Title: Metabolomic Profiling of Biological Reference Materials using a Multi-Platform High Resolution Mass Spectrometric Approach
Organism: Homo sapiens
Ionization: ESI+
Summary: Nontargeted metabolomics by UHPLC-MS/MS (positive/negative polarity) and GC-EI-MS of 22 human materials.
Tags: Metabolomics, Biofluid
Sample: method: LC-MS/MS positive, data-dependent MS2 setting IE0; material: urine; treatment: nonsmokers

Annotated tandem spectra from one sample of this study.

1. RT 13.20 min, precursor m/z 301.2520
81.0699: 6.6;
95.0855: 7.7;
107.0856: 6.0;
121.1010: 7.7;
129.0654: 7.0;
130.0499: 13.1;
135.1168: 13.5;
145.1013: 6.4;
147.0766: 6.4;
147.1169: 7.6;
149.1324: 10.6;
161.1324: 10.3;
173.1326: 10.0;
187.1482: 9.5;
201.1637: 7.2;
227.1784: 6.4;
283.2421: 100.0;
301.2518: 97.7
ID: Ion formula C21H33O+; adduct and structure open. Class: Steroids and steroid derivatives. Confidence 1.00.
Assigned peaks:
  81.0699 C6H9+
  95.0855 C7H11+
  107.0856 C8H11+
  121.1010 C9H13+
  135.1168 C10H15+
  145.1013 C11H13+
  147.1169 C11H15+
  149.1324 C11H17+
  161.1324 C12H17+
  173.1326 C13H17+
  187.1482 C14H19+
  201.1637 C15H21+
  227.1784 C17H23+ (loss of C4H10O)
  283.2421 C21H31+ (loss of H2O)
  301.2518 C21H33O+ precursor

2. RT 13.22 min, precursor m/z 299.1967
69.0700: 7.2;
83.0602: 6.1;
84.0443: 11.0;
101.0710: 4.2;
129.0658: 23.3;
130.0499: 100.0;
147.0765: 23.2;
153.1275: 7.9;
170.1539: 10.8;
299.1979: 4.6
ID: Ion formula C15H27N2O4+; adduct and structure open. Confidence 1.00.
Assigned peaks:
  69.0700 C5H9+
  83.0602 C4H7N2+
  84.0443 C4H6NO+
  101.0710 C4H9N2O+
  129.0658 C5H9N2O2+
  130.0499 C5H8NO3+
  147.0765 C5H11N2O3+
  153.1275 C10H17O+
  170.1539 C10H20NO+
  299.1979 C15H27N2O4+ precursor

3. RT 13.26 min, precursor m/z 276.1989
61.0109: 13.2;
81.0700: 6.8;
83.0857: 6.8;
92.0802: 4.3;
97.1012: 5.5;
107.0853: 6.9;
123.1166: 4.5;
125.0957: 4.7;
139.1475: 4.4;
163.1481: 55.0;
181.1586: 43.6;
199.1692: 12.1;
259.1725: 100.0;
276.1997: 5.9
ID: Best formula C14H29NO2S as [M+H]+; not identified further.
Assigned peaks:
  61.0109 C2H5S+
  81.0700 C6H9+
  83.0857 C6H11+
  97.1012 C7H13+
  107.0853 C8H11+
  123.1166 C9H15+
  125.0957 C8H13O+
  139.1475 C10H19+
  163.1481 C12H19+
  181.1586 C12H21O+ (loss of C2H9NOS)
  199.1692 C12H23O2+ (loss of C2H7NS)
  259.1725 C14H27O2S+ (loss of NH3)
  276.1997 C14H30NO2S+ precursor

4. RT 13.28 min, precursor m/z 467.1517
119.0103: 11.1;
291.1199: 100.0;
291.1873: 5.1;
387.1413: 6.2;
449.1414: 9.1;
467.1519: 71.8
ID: Likely formula C20H28O11 ([M+Na]+, ion C20H28NaO11+). Confidence 0.98.
Chance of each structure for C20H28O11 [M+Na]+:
  0.15 CC12CCC(C(=O)OC3OC(C(=O)O)C(O)C(O)C3O)C(CCC(=O)O)C1CCC2=O
  0.85 other
Assigned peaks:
  119.0103 C5H4NaO2+
  291.1199 C14H20NaO5+
  387.1413 C19H24NaO7+ (loss of CH4O4)
  449.1414 C20H26NaO10+ (loss of H2O)
  467.1519 C20H28NaO11+ precursor

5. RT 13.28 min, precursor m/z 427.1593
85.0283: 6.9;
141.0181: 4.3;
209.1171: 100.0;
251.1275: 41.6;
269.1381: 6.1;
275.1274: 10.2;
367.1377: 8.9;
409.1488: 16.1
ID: Ion formula C20H27O10+; adduct and structure open. Confidence 0.98.
Assigned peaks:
  85.0283 C4H5O2+
  141.0181 C6H5O4+
  209.1171 C12H17O3+
  251.1275 C14H19O4+
  269.1381 C14H21O5+
  275.1274 C16H19O4+
  367.1377 C18H23O8+ (loss of C2H4O2)
  409.1488 C20H25O9+ (loss of H2O)

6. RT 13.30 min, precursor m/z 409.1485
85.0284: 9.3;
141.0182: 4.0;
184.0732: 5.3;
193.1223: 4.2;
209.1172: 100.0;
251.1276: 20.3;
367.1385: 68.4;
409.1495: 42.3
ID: Ion formula C20H25O9+; adduct and structure open. This ion alone may not settle the call. Confidence 0.90.
Assigned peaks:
  85.0284 C4H5O2+
  141.0182 C6H5O4+
  193.1223 C12H17O2+
  209.1172 C12H17O3+
  251.1276 C14H19O4+
  367.1385 C18H23O8+ (loss of C2H2O)
  409.1495 C20H25O9+ precursor

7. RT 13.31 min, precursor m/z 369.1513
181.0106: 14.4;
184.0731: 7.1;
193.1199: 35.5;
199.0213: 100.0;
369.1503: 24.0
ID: Likely formula C16H26O8 ([M+Na]+, ion C16H26NaO8+). Confidence 0.96.
Assigned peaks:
  181.0106 C6H6NaO5+
  193.1199 C10H18NaO2+
  199.0213 C6H8NaO6+
  369.1503 C16H26NaO8+ precursor

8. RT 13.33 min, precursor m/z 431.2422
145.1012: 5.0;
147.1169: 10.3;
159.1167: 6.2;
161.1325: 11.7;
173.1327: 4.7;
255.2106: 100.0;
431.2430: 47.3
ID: Ion formula C25H35O6+; adduct and structure open. Confidence 0.98.
Chance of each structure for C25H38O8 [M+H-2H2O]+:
  0.30 Androsterone glucuronide, CC12CCC3C(CCC4CC(OC5OC(C(=O)O)C(O)C(O)C5O)CCC43C)C1CCC2=O
  0.70 other
Assigned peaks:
  145.1012 C11H13+
  147.1169 C11H15+
  159.1167 C12H15+
  161.1325 C12H17+
  173.1327 C13H17+
  255.2106 C19H27+
  431.2430 C25H35O6+ precursor
